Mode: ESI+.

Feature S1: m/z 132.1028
up to 10%: 128.0398. over 70%: 86.0962 [C5H12N+ (loss of CH2O2)], 132.1029 [precursor].
Annotation: Ion C6H14NO2+, likely [M+H]+ of C6H13NO2; structure open. Likely class: Carboxylic acids and derivatives. Elutes at 9.4 min.
Ranked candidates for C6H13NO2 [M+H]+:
  Isoleucine, CCC(C)C(N)C(=O)O: 0.30
  Leucine, CC(C)CC(N)C(=O)O: 0.05
  something else: 0.65

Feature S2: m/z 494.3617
up to 10%: 142.0290, 155.0123, 198.0558, 323.3525, 340.3590 [C22H46NO+], 341.3647, 420.3209, 451.3228, 475.3025, 475.3822, 476.3545 [C25H51NO5P+ (loss of H2O)], 491.3631. 10 to 30%: 322.3475 [C22H44N+]. over 70%: 494.3623 [precursor].
Annotation: Level 3: C25H52NO6P | [M+H]+ | LPE O-20:1 or isomer. (ether lysophosphatidylethanolamine). Elutes at 9.6 min.

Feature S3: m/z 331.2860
up to 10%: 111.0829, 163.1464, 165.1628. 10 to 30%: 81.0691 [C6H9+], 85.1000, 95.0848 [C7H11+], 109.1028 [C8H13+], 127.1492 [C9H19+], 221.2300, 329.1703. 30 to 70%: 239.2384 [C16H31O+ (loss of C3H8O3)], 240.2452, 314.2820. over 70%: 313.2777 [C19H37O3+ (loss of H2O)].
Annotation: Ion formula C19H39O4+; adduct and structure open. Elutes at 9.5 min.

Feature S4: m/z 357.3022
up to 10%: 109.1010 [C8H13+], 149.1331 [C11H17+], 283.2710, 355.2830. 10 to 30%: 81.0702 [C6H9+], 95.0853 [C7H11+], 121.1027 [C9H13+], 135.1173 [C10H15+], 266.2575, 340.2933, 357.3004 [precursor]. 30 to 70%: 247.2435 [C18H31+], 339.2916 [C21H39O3+ (loss of H2O)]. over 70%: 265.2556 [C18H33O+ (loss of C3H8O3)].
Annotation: Level 3: C21H40O4 | [M+H]+ | MG 18:1 or isomer. Compound class: monoacylglycerol. Elutes at 9.7 min.

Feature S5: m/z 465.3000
up to 10%: 121.1021 [C9H13+], 223.1740. 10 to 30%: 95.0862 [C7H11+], 155.0114 [C3H8O5P+], 201.0531 [C5H14O6P+], 333.2836, 445.3365, 447.3508, 448.2867. 30 to 70%: 340.2930, 447.2863 [C23H44O6P+ (loss of H2O)], 463.3402. over 70%: 183.0434 [C5H12O5P+], 339.2894 [C21H39O3+].
Annotation: Ion C23H46O7P+, likely [M+H]+ of C23H45O7P; structure open. Likely class: Glycerophospholipids. Elutes at 9.3 min.
Ranked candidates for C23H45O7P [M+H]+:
  CCCCCCCCC=CCCCCCCCC(=O)OCC(O)COP(=O)(O)OCC: 0.50
  CCCCCCCCC=CCCCCCCCC(=O)OCC(O)COP(=O)(OC)OC: 0.18
  something else: 0.32

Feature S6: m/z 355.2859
up to 10%: 81.0700 [C6H9+], 97.1016 [C7H13+], 107.0855 [C8H11+], 109.1002, 121.1018 [C9H13+]. 10 to 30%: 95.0856 [C7H11+], 133.1021 [C10H13+], 165.1667, 175.1491 [C13H19+], 264.2409, 355.2808. 30 to 70%: 245.2288 [C18H29+], 337.2748 [C21H37O3+ (loss of H2O)]. over 70%: 263.2393 [C18H31O+ (loss of C3H8O3)].
Annotation: Lipid MG 18:2 (C21H38O4, [M+H]+), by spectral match. Class: monoacylglycerol. Elutes at 9.1 min.

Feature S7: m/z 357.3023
10 to 30%: 83.0856 [C6H11+], 95.0848 [C7H11+], 109.1027 [C8H13+], 121.1020 [C9H13+], 149.1320 [C11H17+], 248.2461, 266.2545, 340.2954, 355.2744, 357.2987 [precursor]. 30 to 70%: 135.1171 [C10H15+], 247.2424 [C18H31+], 339.2918 [C21H39O3+ (loss of H2O)]. over 70%: 265.2552 [C18H33O+ (loss of C3H8O3)].
Annotation: [M+H]+ of C21H40O4. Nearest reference: MG 18:1; the fit is partial. (monoacylglycerol). Elutes at 9.8 min.

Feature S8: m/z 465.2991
up to 10%: 127.0160 [C2H8O4P+], 184.0468, 313.2205 [C21H29O2+], 349.2448, 429.3350, 448.2914, 462.3251. 10 to 30%: 155.0108 [C3H8O5P+], 201.0529 [C5H14O6P+], 340.2936, 463.3400. 30 to 70%: 183.0441, 447.2891 [C23H44O6P+ (loss of H2O)]. over 70%: 339.2924 [C21H39O3+].
Annotation: Ion C23H46O7P+, likely [M+H]+ of C23H45O7P; structure open. Likely class: Glycerophospholipids. Elutes at 9.2 min.
Ranked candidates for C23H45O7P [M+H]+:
  CCCCCCCCC=CCCCCCCCC(=O)OCC(O)COP(=O)(O)OCC: 0.50
  CCCCCCCCC=CCCCCCCCC(=O)OCC(O)COP(=O)(OC)OC: 0.18
  something else: 0.32

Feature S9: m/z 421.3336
up to 10%: 161.1332 [C12H17+], 215.1793 [C16H23+], 275.2011 [C18H27O2+], 291.2306, 303.2621, 321.2613 [C24H33+], 403.3347, 419.3007. 10 to 30%: 133.1024 [C10H13+], 135.1179 [C10H15+], 339.2702 [C24H35O+ (loss of C2H10O3)], 386.3161, 421.3391. over 70%: 385.3116 [C26H41O2+ (loss of 2 H2O)].
Annotation: Ion formula C26H45O4+; adduct and structure open. Likely class: Steroids and steroid derivatives. Elutes at 8.7 min.

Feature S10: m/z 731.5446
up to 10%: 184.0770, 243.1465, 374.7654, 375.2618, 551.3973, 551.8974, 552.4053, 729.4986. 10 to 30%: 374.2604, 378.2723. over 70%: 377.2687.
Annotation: Ion formula C42H76NaO8+; adduct and structure open. Elutes at 9.1 min.

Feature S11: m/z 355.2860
up to 10%: 246.2395. 10 to 30%: 81.0698 [C6H9+], 95.0871 [C7H11+], 121.1009 [C9H13+], 123.1167 [C9H15+], 135.1185 [C10H15+], 147.1167 [C11H15+], 161.1358, 179.1802 [C13H23+], 264.2431, 355.2849 [precursor]. 30 to 70%: 245.2291 [C18H29+], 337.2762 [C21H37O3+ (loss of H2O)]. over 70%: 263.2377 [C18H31O+ (loss of C3H8O3)].
Annotation: Tentative: MG 18:2 (C21H38O4, [M+H]+). Class: monoacylglycerol. Elutes at 9.0 min.

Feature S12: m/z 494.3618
up to 10%: 155.0107 [C3H8O5P+], 198.0541 [C5H13NO5P+], 229.0500, 323.3520, 340.3604 [C22H46NO+], 341.3610, 420.3239 [C22H47NO4P+ (loss of C3H6O2)], 451.3205, 453.3289, 475.3761, 476.3521 [C25H51NO5P+ (loss of H2O)], 491.3680. 10 to 30%: 322.3494 [C22H44N+]. over 70%: 494.3613 [precursor].
Annotation: Tentative: LPE O-20:1 (C25H52NO6P, [M+H]+). The chain is known only by its carbons and double bonds. (ether lysophosphatidylethanolamine). Elutes at 9.6 min.

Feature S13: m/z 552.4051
up to 10%: 86.0975, 124.9991, 185.0789, 258.1160, 369.3432, 374.2689, 374.7683, 449.2964, 534.4002, 535.4012, 549.3768. 10 to 30%: 104.1073 [C5H14NO+]. over 70%: 184.0751 [C5H15NO4P+], 552.4027 [precursor].
Annotation: Level 3: LPC 20:0 | C28H58NO7P | [M+H]+. Elutes at 9.4 min.

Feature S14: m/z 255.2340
10 to 30%: 81.0695 [C6H9+], 85.1020 [C6H13+], 97.1026 [C7H13+], 125.0970 [C8H13O+], 135.1206, 139.1129 [C9H15O+], 157.1249, 163.1513, 238.2274. 30 to 70%: 109.1020 [C8H13+], 199.1699 [C12H23O2+ (loss of C4H8)], 255.2349 [precursor]. over 70%: 219.2150, 237.2223 [C16H29O+ (loss of H2O)].
Annotation: Ion formula C16H31O2+; adduct and structure open. Elutes at 9.6 min.

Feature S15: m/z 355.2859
up to 10%: 81.0690 [C6H9+], 147.1178 [C11H15+], 161.1337 [C12H17+], 175.1478 [C13H19+]. 10 to 30%: 95.0841, 109.1016 [C8H13+], 121.0991, 165.1642 [C12H21+], 246.2371, 264.2404, 355.2852 [precursor]. 30 to 70%: 245.2265 [C18H29+], 337.2755 [C21H37O3+ (loss of H2O)]. over 70%: 263.2382 [C18H31O+ (loss of C3H8O3)].
Annotation: [M+H]+ of C21H38O4. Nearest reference: MG 18:2; the fit is partial. Belongs to monoacylglycerol. Elutes at 9.0 min.

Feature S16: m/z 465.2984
up to 10%: 98.9828, 127.0158 [C2H8O4P+], 313.2151 [C14H34O5P+], 429.3377, 445.3328, 448.2956. 10 to 30%: 155.0155, 201.0549, 340.2934, 447.3441, 463.3357. 30 to 70%: 447.2880 [C23H44O6P+ (loss of H2O)]. over 70%: 183.0428 [C5H12O5P+], 339.2921 [C21H39O3+].
Annotation: Ion C23H46O7P+, likely [M+H]+ of C23H45O7P; structure open. Likely class: Glycerophospholipids. Elutes at 9.2 min.
Ranked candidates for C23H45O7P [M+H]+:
  CCCCCCCCC=CCCCCCCCC(=O)OCC(O)COP(=O)(O)OCC: 0.50
  CCCCCCCCC=CCCCCCCCC(=O)OCC(O)COP(=O)(OC)OC: 0.18
  something else: 0.32

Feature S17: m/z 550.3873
up to 10%: 86.0957 [C5H12N+], 125.0011 [C2H6O4P+], 185.0806, 367.3224 [C23H43O3+], 532.3788 [C28H55NO6P+ (loss of H2O)], 547.3600, 548.3610. 10 to 30%: 104.1072 [C5H14NO+]. 30 to 70%: 184.0750 [C5H15NO4P+]. over 70%: 550.3885 [precursor].
Annotation: Fragments are those of a lysophosphatidylcholine. Mass fits LPC 20:1, C28H56NO7P, as [M+H]+. The chain is known only by its carbons and double bonds. Elutes at 8.7 min.

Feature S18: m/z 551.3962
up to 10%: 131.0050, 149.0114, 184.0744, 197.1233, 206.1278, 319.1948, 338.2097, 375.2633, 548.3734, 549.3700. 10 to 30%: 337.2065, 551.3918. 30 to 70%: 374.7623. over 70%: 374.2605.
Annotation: Not annotated. Elutes at 9.3 min.

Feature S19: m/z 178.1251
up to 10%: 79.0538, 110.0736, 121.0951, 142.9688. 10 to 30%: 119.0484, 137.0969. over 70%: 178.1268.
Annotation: Not annotated. Elutes at 9.4 min.

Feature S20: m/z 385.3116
up to 10%: 81.0698 [C6H9+], 95.0837, 109.1016 [C8H13+], 123.1181 [C9H15+], 133.1030 [C10H13+], 145.1031 [C11H13+], 161.1343 [C12H17+], 187.1476 [C14H19+], 215.1748, 229.1930, 275.2026 [C18H27O2+], 289.2156 [C19H29O2+ (loss of C7H12)]. 10 to 30%: 147.1187 [C11H15+]. over 70%: 385.3114 [precursor].
Annotation: Ion formula C26H41O2+; adduct and structure open. Likely class: Steroids and steroid derivatives. Elutes at 8.7 min.
Ranked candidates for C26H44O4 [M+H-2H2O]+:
  CCOC(=O)CCC(C)C1CCC2C3CCC4CC(O)CCC4(C)C3CC(O)C12C: 0.08
  CCOC(=O)CCC(C)C1CCC2C3CC(O)C4CC(O)CCC4(C)C3CCC12C: 0.04
  something else: 0.88

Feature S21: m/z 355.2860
up to 10%: 83.0851 [C6H11+], 121.1012 [C9H13+], 163.1493 [C12H19+], 246.2309, 338.2776. 10 to 30%: 81.0689, 95.0852 [C7H11+], 109.1007 [C8H13+], 123.1180 [C9H15+], 264.2430, 355.2869 [precursor]. 30 to 70%: 245.2274 [C18H29+], 337.2751 [C21H37O3+ (loss of H2O)]. over 70%: 263.2389 [C18H31O+ (loss of C3H8O3)].
Annotation: C21H38O4, seen as [M+H]+: MG 18:2. Compound class: monoacylglycerol. Elutes at 9.2 min.

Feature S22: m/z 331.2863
up to 10%: 83.0876, 97.1027 [C7H13+], 99.1166, 123.1179 [C9H15+], 183.1174, 243.2115. 10 to 30%: 85.1015 [C6H13+], 95.0844, 109.1010 [C8H13+], 257.2446, 314.2770, 329.2449. over 70%: 239.2387 [C16H31O+ (loss of C3H8O3)], 313.2729 [C19H37O3+ (loss of H2O)].
Annotation: [M+H]+ of C19H38O4. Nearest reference: MG 16:0; the fit is partial. Ambiguous: Ceratodictyol fits too. Compound class: monoacylglycerol. Elutes at 9.6 min.

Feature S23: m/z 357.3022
10 to 30%: 81.0697 [C6H9+], 83.0841, 95.0852 [C7H11+], 109.1025 [C8H13+], 121.1016 [C9H13+], 135.1188 [C10H15+], 266.2606, 283.2655 [C18H35O2+ (loss of C3H6O2)], 340.2927, 355.2756. 30 to 70%: 247.2445 [C18H31+], 357.3012 [precursor]. over 70%: 265.2550 [C18H33O+ (loss of C3H8O3)], 339.2917 [C21H39O3+ (loss of H2O)].
Annotation: [M+H]+ of C21H40O4. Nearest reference: MG 18:1; the fit is partial. (monoacylglycerol). Elutes at 9.7 min.

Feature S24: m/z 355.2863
up to 10%: 133.1012 [C10H13+], 135.1172 [C10H15+]. 10 to 30%: 81.0695 [C6H9+], 95.0852 [C7H11+], 109.1006 [C8H13+], 121.1019 [C9H13+], 123.1176 [C9H15+], 149.1343 [C11H17+], 246.2304, 264.2414, 337.2758 [C21H37O3+ (loss of H2O)], 355.2871 [precursor]. 30 to 70%: 245.2291 [C18H29+]. over 70%: 263.2392 [C18H31O+ (loss of C3H8O3)].
Annotation: C21H38O4, seen as [M+H]+: MG 18:2. The chain is known only by its carbons and double bonds. Belongs to monoacylglycerol. Elutes at 9.2 min.

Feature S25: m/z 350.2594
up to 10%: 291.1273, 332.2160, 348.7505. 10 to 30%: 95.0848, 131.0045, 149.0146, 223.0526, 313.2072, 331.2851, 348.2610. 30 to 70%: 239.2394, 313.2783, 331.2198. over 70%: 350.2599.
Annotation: Unassigned. Elutes at 9.6 min.

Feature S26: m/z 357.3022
up to 10%: 81.0688, 83.0857 [C6H11+], 95.0856 [C7H11+], 97.1010 [C7H13+], 109.1014 [C8H13+], 248.2476. 10 to 30%: 121.1019 [C9H13+], 135.1181 [C10H15+], 266.2577, 340.2944. 30 to 70%: 247.2430 [C18H31+], 339.2924 [C21H39O3+ (loss of H2O)], 357.3018 [precursor]. over 70%: 265.2550 [C18H33O+ (loss of C3H8O3)].
Annotation: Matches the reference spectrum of MG 18:1: C21H40O4, ion [M+H]+. (monoacylglycerol). Elutes at 9.8 min.

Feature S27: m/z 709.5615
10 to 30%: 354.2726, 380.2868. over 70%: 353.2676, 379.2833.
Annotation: Unknown. Elutes at 9.7 min.

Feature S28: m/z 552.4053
up to 10%: 105.1105, 106.0522, 125.0014 [C2H6O4P+], 185.0783, 369.3407, 499.3777 [C25H56O7P+ (loss of C3H3N)], 515.3709, 534.3936 [C28H57NO6P+ (loss of H2O)], 535.4131, 549.3730, 550.3850. 10 to 30%: 104.1076 [C5H14NO+]. 30 to 70%: 184.0763 [C12H10NO+]. over 70%: 552.4044 [precursor].
Annotation: LPC 20:0, C28H58NO7P, [M+H]+; lysophosphatidylcholine by its class-specific fragments. Elutes at 9.4 min.

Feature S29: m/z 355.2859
up to 10%: 137.1335 [C10H17+], 161.1347 [C12H17+], 175.1489 [C13H19+]. 10 to 30%: 81.0688, 95.0850 [C7H11+], 121.1008 [C9H13+], 123.1164 [C9H15+], 163.1485 [C12H19+], 246.2303, 264.2421, 355.2842 [precursor]. 30 to 70%: 245.2281 [C18H29+], 337.2757 [C21H37O3+ (loss of H2O)]. over 70%: 263.2386 [C18H31O+ (loss of C3H8O3)].
Annotation: Lipid MG 18:2 (C21H38O4, [M+H]+), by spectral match. (monoacylglycerol). Elutes at 9.2 min.

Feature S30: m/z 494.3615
up to 10%: 98.9851 [H4O4P+], 155.0117 [C3H8O5P+], 340.3585 [C22H46NO+], 420.3258 [C22H47NO4P+ (loss of C3H6O2)], 451.3174 [C23H48O6P+ (loss of C2H5N)], 453.3366 [C23H50O6P+ (loss of C2H3N)], 475.3809, 476.3480, 478.3625, 491.3681, 492.3779. 10 to 30%: 323.3514. 30 to 70%: 322.3484 [C22H44N+]. over 70%: 494.3623 [precursor].
Annotation: Lipid LPE O-20:1 (C25H52NO6P, [M+H]+); chains and positions are not fixed. Elutes at 9.6 min.

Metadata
Organism or sample type: Mus musculus
MS platform: maXis
Antibiotics: none
Strain: C57Bl/6
Extract: ethanol-water (9:1)
Time: 11 months
Method: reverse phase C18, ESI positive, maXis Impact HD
Material: feces
Health: obese, CD8KO
Treatment: high-fat diet
Genotype: Cd8a knockout
Study: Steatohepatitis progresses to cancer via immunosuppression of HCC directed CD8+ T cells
